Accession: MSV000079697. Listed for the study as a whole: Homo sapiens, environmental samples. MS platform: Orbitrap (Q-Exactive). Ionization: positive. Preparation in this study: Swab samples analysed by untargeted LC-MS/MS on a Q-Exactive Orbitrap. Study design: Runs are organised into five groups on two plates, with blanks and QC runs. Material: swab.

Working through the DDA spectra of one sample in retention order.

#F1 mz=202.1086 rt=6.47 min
79.030	5	C4H3N2+
93.045	7	C5H5N2+
95.061	3
120.056	17	C6H6N3+ (C4H6N2 lost)
121.064	4
122.071	4
134.071	6	C7H8N3+ (C3H4N2 lost)
136.087	4	C7H10N3+ (C3H2N2 lost)
161.082	100	C8H9N4+ (C2H3N lost)
162.089	8
163.098	5	C8H11N4+ (C2HN lost)
175.098	4
179.093	11
202.109	26	C10H12N5+ precursor
ID: Ion formula C10H12N5+; adduct and structure open.

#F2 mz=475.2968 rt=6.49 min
251.046	70	C12H12O4P+
252.050	11
307.109	67	C16H20O4P+
308.112	13
363.171	100	C20H28O4P+
364.175	23
365.177	3
419.234	20	C24H36O4P+ (C4H8 lost)
420.237	5
ID: C28H44O4P+; most likely C28H43O4P as [M+H]+. No structure assigned. Likely class: Organic phosphoric acids and derivatives.
Ranked candidates for C28H43O4P [M+H]+: bis(2,4-ditert-butylphenyl) hydrogen phosphate, CC(C)(C)c1ccc(OP(=O)(O)Oc2ccc(C(C)(C)C)cc2C(C)(C)C)c(C(C)(C)C)c1 (0.30); bis(2,6-ditert-butylphenyl) hydrogen phosphate, CC(C)(C)c1cccc(C(C)(C)C)c1OP(=O)(O)Oc1c(C(C)(C)C)cccc1C(C)(C)C (0.07); CC(C)(C)CC(C)(C)c1ccc(OP(=O)(O)Oc2ccc(C(C)(C)CC(C)(C)C)cc2)cc1 (0.04); bis(3,5-ditert-butylphenyl) hydrogen phosphate, CC(C)(C)c1cc(OP(=O)(O)Oc2cc(C(C)(C)C)cc(C(C)(C)C)c2)cc(C(C)(C)C)c1 (0.03); something else (0.56)

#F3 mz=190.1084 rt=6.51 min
80.050	15	C5H6N+
107.061	19	C6H7N2+ (C3H5N3 lost)
108.056	15	C5H6N3+ (C4H6N2 lost)
109.076	11	C6H9N2+ (C3H3N3 lost)
110.072	19	C5H8N3+ (C4H4N2 lost)
122.071	11	C6H8N3+ (C3H4N2 lost)
124.087	15	C6H10N3+ (C3H2N2 lost)
148.087	26	C8H10N3+ (CH2N2 lost)
149.082	100	C7H9N4+ (C2H3N lost)
150.089	12
150.102	10	C8H12N3+ (CN2 lost)
163.098	9	C8H11N4+ (HCN lost)
173.082	10	C9H9N4+ (NH3 lost)
190.108	37	C9H12N5+ precursor
ID: Ion formula C9H12N5+; adduct and structure open.

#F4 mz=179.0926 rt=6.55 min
95.061	25	C5H7N2+ (C3H4N2O lost)
96.056	8	C4H6N3+ (C4H5NO lost)
97.076	12	C5H9N2+ (C3H2N2O lost)
110.072	15	C5H8N3+ (C3H3NO lost)
112.087	11	C5H10N3+ (C3HNO lost)
120.056	8	C6H6N3+ (C2H5NO lost)
122.071	10	C6H8N3+ (C2H3NO lost)
136.087	18	C7H10N3+ (HNCO lost)
137.082	100	C6H9N4+ (C2H2O lost)
138.102	20
139.061	8	C5H7N4O+ (C3H4 lost)
139.098	10
161.082	7	C8H9N4+ (H2O lost)
179.093	20	C8H11N4O+ precursor
ID: Ion formula C8H11N4O+; adduct and structure open.

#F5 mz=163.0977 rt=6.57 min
81.045	35	C4H5N2+ (C4H6N2 lost)
82.053	27
83.061	12	C4H7N2+ (C4H4N2 lost)
95.061	15	C5H7N2+ (C3H4N2 lost)
97.076	13	C5H9N2+ (C3H2N2 lost)
105.034	24
121.064	8
121.076	10	C7H9N2+ (CH2N2 lost)
122.071	100	C6H8N3+ (C2H3N lost)
123.079	32
124.087	12	C6H10N3+ (C2HN lost)
136.087	39	C7H10N3+ (HCN lost)
140.082	11
163.098	95	C8H11N4+ precursor
ID: Ion formula C8H11N4+; adduct and structure open.

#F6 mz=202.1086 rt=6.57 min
79.030	5	C4H3N2+
93.045	7	C5H5N2+
95.061	4	C5H7N2+
120.056	19	C6H6N3+ (C4H6N2 lost)
121.064	5
122.072	4	C6H8N3+ (C4H4N2 lost)
134.071	7	C7H8N3+ (C3H4N2 lost)
136.087	4	C7H10N3+ (C3H2N2 lost)
161.082	100	C8H9N4+ (C2H3N lost)
162.087	11
163.098	4	C8H11N4+ (C2HN lost)
175.098	4	C9H11N4+ (HCN lost)
179.093	14
202.109	25	C10H12N5+ precursor
ID: Ion formula C10H12N5+; adduct and structure open.

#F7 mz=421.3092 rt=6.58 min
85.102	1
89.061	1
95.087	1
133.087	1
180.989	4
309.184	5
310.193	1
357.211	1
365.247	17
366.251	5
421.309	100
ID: Not annotated.

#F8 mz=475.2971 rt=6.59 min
235.055	2
251.022	5
251.046	86	C12H12O4P+
252.050	13
291.118	2
307.077	4
307.109	74	C16H20O4P+
308.112	14
347.184	6
363.172	100	C20H28O4P+
364.175	26
403.245	2
419.234	20	C24H36O4P+ (C4H8 lost)
420.247	6
ID: C28H44O4P+; most likely C28H43O4P as [M+H]+. No structure assigned. Likely class: Organic phosphoric acids and derivatives.
Ranked candidates for C28H43O4P [M+H]+: bis(2,4-ditert-butylphenyl) hydrogen phosphate, CC(C)(C)c1ccc(OP(=O)(O)Oc2ccc(C(C)(C)C)cc2C(C)(C)C)c(C(C)(C)C)c1 (0.30); bis(2,6-ditert-butylphenyl) hydrogen phosphate, CC(C)(C)c1cccc(C(C)(C)C)c1OP(=O)(O)Oc1c(C(C)(C)C)cccc1C(C)(C)C (0.07); CC(C)(C)CC(C)(C)c1ccc(OP(=O)(O)Oc2ccc(C(C)(C)CC(C)(C)C)cc2)cc1 (0.04); bis(3,5-ditert-butylphenyl) hydrogen phosphate, CC(C)(C)c1cc(OP(=O)(O)Oc2cc(C(C)(C)C)cc(C(C)(C)C)c2)cc(C(C)(C)C)c1 (0.03); something else (0.56)

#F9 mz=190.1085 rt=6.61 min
80.050	13	C5H6N+
107.061	19	C6H7N2+ (C3H5N3 lost)
108.056	15	C5H6N3+ (C4H6N2 lost)
109.076	11	C6H9N2+ (C3H3N3 lost)
110.072	18	C5H8N3+ (C4H4N2 lost)
111.079	9
122.071	12	C6H8N3+ (C3H4N2 lost)
124.087	14	C6H10N3+ (C3H2N2 lost)
148.087	26	C8H10N3+ (CH2N2 lost)
149.082	100	C7H9N4+ (C2H3N lost)
150.089	12
150.103	9	C8H12N3+ (CN2 lost)
173.082	12	C9H9N4+ (NH3 lost)
190.109	30	C9H12N5+ precursor
ID: Ion formula C9H12N5+; adduct and structure open.

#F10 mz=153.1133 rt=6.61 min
83.061	6	C4H7N2+ (C3H6N2 lost)
85.076	13	C4H9N2+ (C3H4N2 lost)
95.061	20	C5H7N2+ (C2H6N2 lost)
97.076	8	C5H9N2+ (C2H4N2 lost)
109.076	11	C6H9N2+ (CH4N2 lost)
110.072	24	C5H8N3+ (C2H5N lost)
111.080	33
111.092	39	C6H11N2+ (CH2N2 lost)
112.087	100	C5H10N3+ (C2H3N lost)
113.089	5
114.103	4	C5H12N3+ (C2HN lost)
136.087	31	C7H10N3+ (NH3 lost)
137.107	5
153.113	44	C7H13N4+ precursor
ID: Ion formula C7H13N4+; adduct and structure open.

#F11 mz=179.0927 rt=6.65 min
95.061	25	C5H7N2+ (C3H4N2O lost)
96.056	7	C4H6N3+ (C4H5NO lost)
97.076	9	C5H9N2+ (C3H2N2O lost)
110.072	15	C5H8N3+ (C3H3NO lost)
112.087	9	C5H10N3+ (C3HNO lost)
120.056	7	C6H6N3+ (C2H5NO lost)
122.071	8	C6H8N3+ (C2H3NO lost)
136.087	13	C7H10N3+ (HNCO lost)
137.082	100	C6H9N4+ (C2H2O lost)
138.102	14
139.061	9	C5H7N4O+ (C3H4 lost)
139.098	9
161.082	7	C8H9N4+ (H2O lost)
179.093	22	C8H11N4O+ precursor
ID: Ion formula C8H11N4O+; adduct and structure open.

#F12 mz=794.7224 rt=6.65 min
81.070	54	C6H9+
83.086	32	C6H11+
85.102	35	C6H13+
87.045	73	C4H7O2+
95.086	66	C7H11+
97.102	24	C7H13+
109.101	40	C8H13+
117.091	38	C6H13O2+
121.103	31
521.457	55	C33H61O4+
522.459	23
523.471	100	C33H63O4+
524.474	36
549.488	52	C35H65O4+
ID: triacylglycerol; TG 46:1; C49H92O6; [M+NH4]+. Only the total of carbons and double bonds is known.

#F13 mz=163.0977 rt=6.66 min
81.045	37	C4H5N2+ (C4H6N2 lost)
82.053	30
83.061	12	C4H7N2+ (C4H4N2 lost)
95.061	13	C5H7N2+ (C3H4N2 lost)
97.076	10	C5H9N2+ (C3H2N2 lost)
105.034	27
121.064	8
121.076	7	C7H9N2+ (CH2N2 lost)
122.071	100	C6H8N3+ (C2H3N lost)
123.079	33
124.088	11	C6H10N3+ (C2HN lost)
136.087	34	C7H10N3+ (HCN lost)
140.082	11
163.098	90	C8H11N4+ precursor
ID: Ion formula C8H11N4+; adduct and structure open.

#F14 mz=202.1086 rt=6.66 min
79.030	5	C4H3N2+
93.045	7	C5H5N2+
120.056	17	C6H6N3+ (C4H6N2 lost)
121.064	4
122.072	4	C6H8N3+ (C4H4N2 lost)
134.071	7	C7H8N3+ (C3H4N2 lost)
135.066	5
136.087	4
161.082	100	C8H9N4+ (C2H3N lost)
162.087	9
163.097	5	C8H11N4+ (C2HN lost)
175.098	5	C9H11N4+ (HCN lost)
179.093	10
202.109	29	C10H12N5+ precursor
ID: Ion formula C10H12N5+; adduct and structure open.

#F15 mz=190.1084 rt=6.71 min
80.050	13	C5H6N+
107.061	17	C6H7N2+ (C3H5N3 lost)
108.056	13	C5H6N3+ (C4H6N2 lost)
109.076	8	C6H9N2+ (C3H3N3 lost)
110.072	16	C5H8N3+ (C4H4N2 lost)
122.071	11	C6H8N3+ (C3H4N2 lost)
124.087	15	C6H10N3+ (C3H2N2 lost)
148.087	26	C8H10N3+ (CH2N2 lost)
149.082	100	C7H9N4+ (C2H3N lost)
150.089	10
150.102	7	C8H12N3+ (CN2 lost)
163.098	9	C8H11N4+ (HCN lost)
173.082	11	C9H9N4+ (NH3 lost)
190.109	31	C9H12N5+ precursor
ID: Ion formula C9H12N5+; adduct and structure open.

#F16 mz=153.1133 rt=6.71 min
83.061	6	C4H7N2+ (C3H6N2 lost)
85.077	11	C4H9N2+ (C3H4N2 lost)
95.061	21	C5H7N2+ (C2H6N2 lost)
97.076	9	C5H9N2+ (C2H4N2 lost)
109.076	13	C6H9N2+ (CH4N2 lost)
110.072	27	C5H8N3+ (C2H5N lost)
111.080	30
111.092	41	C6H11N2+ (CH2N2 lost)
112.087	100	C5H10N3+ (C2H3N lost)
114.103	5	C5H12N3+ (C2HN lost)
136.087	34	C7H10N3+ (NH3 lost)
137.107	6
138.103	4
153.113	52	C7H13N4+ precursor
ID: Ion formula C7H13N4+; adduct and structure open.

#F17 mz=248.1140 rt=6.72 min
95.062	10
110.073	8
112.088	9
120.057	7
124.087	31	C6H10N3+
136.088	8
137.082	52	C6H9N4+
161.082	100	C8H9N4+ (C3H5NO2 lost)
163.099	7
165.079	12	C9H11NO2+•
179.093	80	C8H11N4O+ (C3H3NO lost)
202.112	9
207.091	10
220.119	25	C10H14N5O+ (CO lost)
ID: Ion formula probably C11H14N5O2+.

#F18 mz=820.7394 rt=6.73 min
81.071	42	C6H9+
83.086	22	C6H11+
95.086	41	C7H11+
97.102	22	C7H13+
109.102	23	C8H13+
111.081	19	C7H11O+
121.102	25
123.118	14
135.119	24
313.278	15
521.454	19
547.473	24	C35H63O4+
549.487	100	C35H65O4+
550.492	41
ID: Lipid: TG 48:2 (C51H94O6, [M+NH4]+). Sum composition; the individual chains are not resolved.

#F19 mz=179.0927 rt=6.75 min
95.061	24	C5H7N2+ (C3H4N2O lost)
96.056	9	C4H6N3+ (C4H5NO lost)
97.076	14	C5H9N2+ (C3H2N2O lost)
110.072	19	C5H8N3+ (C3H3NO lost)
111.092	9	C6H11N2+ (C2N2O lost)
112.087	13	C5H10N3+ (C3HNO lost)
122.071	10	C6H8N3+ (C2H3NO lost)
136.087	19	C7H10N3+ (HNCO lost)
137.082	100	C6H9N4+ (C2H2O lost)
138.102	21
139.061	10	C5H7N4O+ (C3H4 lost)
139.098	15
162.102	8
179.093	22	C8H11N4O+ precursor
ID: Ion formula C8H11N4O+; adduct and structure open.

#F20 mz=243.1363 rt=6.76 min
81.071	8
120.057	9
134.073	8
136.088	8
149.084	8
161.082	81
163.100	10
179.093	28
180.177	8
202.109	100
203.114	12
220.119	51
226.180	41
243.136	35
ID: Unknown.

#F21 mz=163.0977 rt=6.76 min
81.045	36	C4H5N2+ (C4H6N2 lost)
82.053	31
83.061	12	C4H7N2+ (C4H4N2 lost)
95.061	14	C5H7N2+ (C3H4N2 lost)
97.076	10	C5H9N2+ (C3H2N2 lost)
105.034	27
121.064	8
121.076	8	C7H9N2+ (CH2N2 lost)
122.071	100	C6H8N3+ (C2H3N lost)
123.079	31
124.088	11	C6H10N3+ (C2HN lost)
136.087	40	C7H10N3+ (HCN lost)
140.082	11
163.098	85	C8H11N4+ precursor
ID: Ion formula C8H11N4+; adduct and structure open.

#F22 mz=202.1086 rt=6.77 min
79.030	5	C4H3N2+
93.045	6	C5H5N2+
95.061	3
120.056	18	C6H6N3+ (C4H6N2 lost)
121.064	6
122.072	4	C6H8N3+ (C4H4N2 lost)
134.071	6	C7H8N3+ (C3H4N2 lost)
136.087	5	C7H10N3+ (C3H2N2 lost)
161.082	100	C8H9N4+ (C2H3N lost)
162.089	8
163.098	4	C8H11N4+ (C2HN lost)
175.098	4	C9H11N4+ (HCN lost)
179.093	11
202.109	26	C10H12N5+ precursor
ID: Ion formula C10H12N5+; adduct and structure open.

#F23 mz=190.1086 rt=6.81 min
80.050	13	C5H6N+
107.061	17	C6H7N2+ (C3H5N3 lost)
108.056	14	C5H6N3+ (C4H6N2 lost)
109.076	9	C6H9N2+ (C3H3N3 lost)
110.072	16	C5H8N3+ (C4H4N2 lost)
122.071	11	C6H8N3+ (C3H4N2 lost)
124.087	16	C6H10N3+ (C3H2N2 lost)
148.087	25	C8H10N3+ (CH2N2 lost)
149.082	100	C7H9N4+ (C2H3N lost)
150.089	10
151.097	8	C7H11N4+ (C2HN lost)
163.098	8	C8H11N4+ (HCN lost)
173.082	11	C9H9N4+ (NH3 lost)
190.109	29	C9H12N5+ precursor
ID: Ion formula C9H12N5+; adduct and structure open.

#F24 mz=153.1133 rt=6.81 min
83.061	6	C4H7N2+ (C3H6N2 lost)
85.077	13	C4H9N2+ (C3H4N2 lost)
95.061	21	C5H7N2+ (C2H6N2 lost)
97.076	10	C5H9N2+ (C2H4N2 lost)
109.076	12	C6H9N2+ (CH4N2 lost)
110.072	27	C5H8N3+ (C2H5N lost)
111.080	36
111.092	40	C6H11N2+ (CH2N2 lost)
112.087	100	C5H10N3+ (C2H3N lost)
113.091	4
114.103	4	C5H12N3+ (C2HN lost)
136.087	34	C7H10N3+ (NH3 lost)
137.107	6
153.113	54	C7H13N4+ precursor
ID: Ion formula C7H13N4+; adduct and structure open.

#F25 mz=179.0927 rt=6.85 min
95.061	26	C5H7N2+ (C3H4N2O lost)
96.056	8	C4H6N3+ (C4H5NO lost)
97.076	10	C5H9N2+ (C3H2N2O lost)
110.072	14	C5H8N3+ (C3H3NO lost)
112.087	11	C5H10N3+ (C3HNO lost)
116.972	8
122.071	10	C6H8N3+ (C2H3NO lost)
136.087	14	C7H10N3+ (HNCO lost)
137.082	100	C6H9N4+ (C2H2O lost)
138.102	18
139.061	9	C5H7N4O+ (C3H4 lost)
139.098	9
162.102	8
179.093	21	C8H11N4O+ precursor
ID: Ion formula C8H11N4O+; adduct and structure open.

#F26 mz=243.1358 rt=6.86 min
95.062	9
110.073	8
120.057	10
124.089	9
134.073	9
136.089	9
161.082	78	C8H9N4+ (C4H6N2 lost)
179.092	27
180.177	9
202.109	100	C10H12N5+ (C2H3N lost)
203.116	15	C10H13N5+•
220.119	52
226.184	33
243.136	40	C12H15N6+ precursor
ID: Ion formula C12H15N6+; adduct and structure open. Another ion of the same compound would help confirm this.

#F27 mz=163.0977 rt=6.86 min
81.045	36	C4H5N2+ (C4H6N2 lost)
82.053	30
83.061	13	C4H7N2+ (C4H4N2 lost)
95.061	13	C5H7N2+ (C3H4N2 lost)
97.076	11	C5H9N2+ (C3H2N2 lost)
105.034	20
121.064	8
121.076	7	C7H9N2+ (CH2N2 lost)
122.071	100	C6H8N3+ (C2H3N lost)
123.079	32
124.088	9	C6H10N3+ (C2HN lost)
136.087	36	C7H10N3+ (HCN lost)
140.082	11
163.098	91	C8H11N4+ precursor
ID: Ion formula C8H11N4+; adduct and structure open.

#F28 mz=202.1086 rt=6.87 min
79.030	5	C4H3N2+
93.045	6	C5H5N2+
95.061	4
120.056	16	C6H6N3+ (C4H6N2 lost)
121.064	5
122.072	4	C6H8N3+ (C4H4N2 lost)
134.071	7	C7H8N3+ (C3H4N2 lost)
136.087	3
161.082	100	C8H9N4+ (C2H3N lost)
162.087	9
163.098	4
175.098	4	C9H11N4+ (HCN lost)
179.093	11
202.109	26	C10H12N5+ precursor
ID: Ion formula C10H12N5+; adduct and structure open.

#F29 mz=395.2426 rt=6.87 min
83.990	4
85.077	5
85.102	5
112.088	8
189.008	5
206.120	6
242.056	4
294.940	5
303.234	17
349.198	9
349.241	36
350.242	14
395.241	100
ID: Not annotated.

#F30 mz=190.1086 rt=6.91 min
80.050	14	C5H6N+
107.061	17	C6H7N2+ (C3H5N3 lost)
108.056	13	C5H6N3+ (C4H6N2 lost)
109.076	9	C6H9N2+ (C3H3N3 lost)
110.072	15	C5H8N3+ (C4H4N2 lost)
122.071	10	C6H8N3+ (C3H4N2 lost)
124.087	15	C6H10N3+ (C3H2N2 lost)
148.087	25	C8H10N3+ (CH2N2 lost)
149.082	100	C7H9N4+ (C2H3N lost)
150.089	9
150.103	8	C8H12N3+ (CN2 lost)
163.098	8	C8H11N4+ (HCN lost)
173.082	9	C9H9N4+ (NH3 lost)
190.109	29	C9H12N5+ precursor
ID: Ion formula C9H12N5+; adduct and structure open.
